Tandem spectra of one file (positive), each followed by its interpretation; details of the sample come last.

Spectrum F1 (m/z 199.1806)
74.097:100.0 (C4H12N+)
100.076:31.5 (C5H10NO+)
199.181:23.9 (C11H23N2O+ precursor)
194.944:21.6
83.086:14.3 (C6H11+)
69.070:11.0 (C5H9+)
55.055:9.0 (C4H7+)
193.948:8.0
72.045:7.1 (C3H6NO+)
97.102:3.3
Result: C11H23N2O+; most likely C11H22N2O as [M+H]+. No structure assigned. Class: Organic carbonic acids and derivatives. Estimated probability 0.94. Eluted at 0.4 min.
Candidates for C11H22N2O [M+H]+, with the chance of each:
  3-cyclohexyl-1,1-diethylurea, CCN(CC)C(=O)NC1CCCCC1: 20%
  none of these: 80%

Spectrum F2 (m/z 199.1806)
74.097:100.0 (C4H12N+)
100.076:32.4 (C5H10NO+)
199.181:24.3 (C11H23N2O+ precursor)
194.944:23.0
69.070:11.1 (C5H9+)
83.086:9.4 (C6H11+)
55.055:7.2 (C4H7+)
72.045:6.2 (C3H6NO+)
193.947:5.5
97.102:3.1
Result: C11H23N2O+; most likely C11H22N2O as [M+H]+. No structure assigned. Class: Organic carbonic acids and derivatives. Estimated probability 0.94. Eluted at 0.5 min.
Candidates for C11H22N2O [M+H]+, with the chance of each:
  3-cyclohexyl-1,1-diethylurea, CCN(CC)C(=O)NC1CCCCC1: 20%
  none of these: 80%

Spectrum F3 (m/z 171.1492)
89.071:100.0 (C3H9N2O+)
171.149:88.1 (C9H19N2O+ precursor)
72.045:83.6 (C3H6NO+)
83.086:24.4 (C6H11+)
55.055:12.9 (C4H7+)
165.986:3.7
69.070:3.4
Result: C9H19N2O+; most likely C9H18N2O as [M+H]+. No structure assigned. Estimated probability 0.90. Eluted at 0.5 min.
Candidates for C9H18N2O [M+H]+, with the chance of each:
  3-Cyclohexyl-1,1-dimethylurea, CN(C)C(=O)NC1CCCCC1: 28%
  none of these: 72%

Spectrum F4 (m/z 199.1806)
74.097:100.0 (C4H12N+)
100.076:34.4 (C5H10NO+)
199.181:27.0 (C11H23N2O+ precursor)
194.943:21.8
83.086:11.8 (C6H11+)
69.070:10.1 (C5H9+)
193.947:8.6
55.055:4.8 (C4H7+)
72.045:4.8 (C3H6NO+)
57.071:4.5 (C4H9+)
176.934:3.4
Result: C11H23N2O+; most likely C11H22N2O as [M+H]+. No structure assigned. Class: Organic carbonic acids and derivatives. Estimated probability 0.94. Eluted at 0.6 min.
Candidates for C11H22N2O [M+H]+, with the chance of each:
  3-cyclohexyl-1,1-diethylurea, CCN(CC)C(=O)NC1CCCCC1: 20%
  none of these: 80%

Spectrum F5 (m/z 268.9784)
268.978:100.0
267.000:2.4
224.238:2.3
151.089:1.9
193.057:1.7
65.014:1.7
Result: No annotation. Eluted at 0.6 min.

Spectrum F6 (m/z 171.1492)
89.071:100.0 (C3H9N2O+)
171.149:88.2 (C9H19N2O+ precursor)
72.045:87.3 (C3H6NO+)
83.086:24.8 (C6H11+)
55.055:8.9 (C4H7+)
165.987:4.0
Result: C9H19N2O+; most likely C9H18N2O as [M+H]+. No structure assigned. Estimated probability 0.90. Eluted at 0.7 min.
Candidates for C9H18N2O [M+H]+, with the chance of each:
  3-Cyclohexyl-1,1-dimethylurea, CN(C)C(=O)NC1CCCCC1: 28%
  none of these: 72%

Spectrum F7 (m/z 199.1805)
74.097:100.0 (C4H12N+)
100.076:31.3 (C5H10NO+)
194.944:23.2
199.181:23.0 (C11H23N2O+ precursor)
83.086:7.8 (C6H11+)
72.045:6.8 (C3H6NO+)
193.947:6.1
69.070:5.9 (C5H9+)
55.055:3.8
Result: C11H23N2O+; most likely C11H22N2O as [M+H]+. No structure assigned. Class: Organic carbonic acids and derivatives. Estimated probability 0.94. Eluted at 0.7 min.
Candidates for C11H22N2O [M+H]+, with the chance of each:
  3-cyclohexyl-1,1-diethylurea, CCN(CC)C(=O)NC1CCCCC1: 20%
  none of these: 80%

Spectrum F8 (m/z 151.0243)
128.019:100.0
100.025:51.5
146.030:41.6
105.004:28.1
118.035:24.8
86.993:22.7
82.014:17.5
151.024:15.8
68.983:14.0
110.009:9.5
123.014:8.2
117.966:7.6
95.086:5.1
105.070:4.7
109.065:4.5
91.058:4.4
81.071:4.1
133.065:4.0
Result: Not annotated. Eluted at 0.8 min.

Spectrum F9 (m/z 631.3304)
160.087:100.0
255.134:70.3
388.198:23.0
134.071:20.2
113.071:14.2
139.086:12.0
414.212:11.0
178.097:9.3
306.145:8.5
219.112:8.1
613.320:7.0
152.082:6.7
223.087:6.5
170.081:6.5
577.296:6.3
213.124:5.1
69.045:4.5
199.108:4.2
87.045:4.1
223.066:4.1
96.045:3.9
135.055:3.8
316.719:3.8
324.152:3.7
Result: No confident match or formula. Eluted at 0.8 min.

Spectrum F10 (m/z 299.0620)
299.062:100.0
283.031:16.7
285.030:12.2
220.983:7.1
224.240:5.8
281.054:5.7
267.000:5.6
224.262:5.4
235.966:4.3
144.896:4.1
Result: Not annotated. Eluted at 0.9 min.

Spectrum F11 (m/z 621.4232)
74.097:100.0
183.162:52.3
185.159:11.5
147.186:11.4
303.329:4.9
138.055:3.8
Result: Not annotated. Eluted at 1.1 min.

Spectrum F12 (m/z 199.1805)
74.097:100.0 (C4H12N+)
100.076:30.4 (C5H10NO+)
199.181:26.0 (C11H23N2O+ precursor)
83.086:8.6 (C6H11+)
72.045:5.6 (C3H6NO+)
55.055:3.5
69.070:3.0
Result: C11H23N2O+; most likely C11H22N2O as [M+H]+. No structure assigned. Class: Organic carbonic acids and derivatives. Estimated probability 0.96. Eluted at 1.1 min.
Candidates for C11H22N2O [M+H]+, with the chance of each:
  3-cyclohexyl-1,1-diethylurea, CCN(CC)C(=O)NC1CCCCC1: 20%
  none of these: 80%

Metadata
Sample origin: Nostoc punctiforme PCC 73102
Instrument: Q Exactive HF
Sample metadata: material: culture supernatant (SPE); extract: solid-phase extraction of supernatant; method: C18 reverse phase, positive ESI, Q Exactive HF
Title: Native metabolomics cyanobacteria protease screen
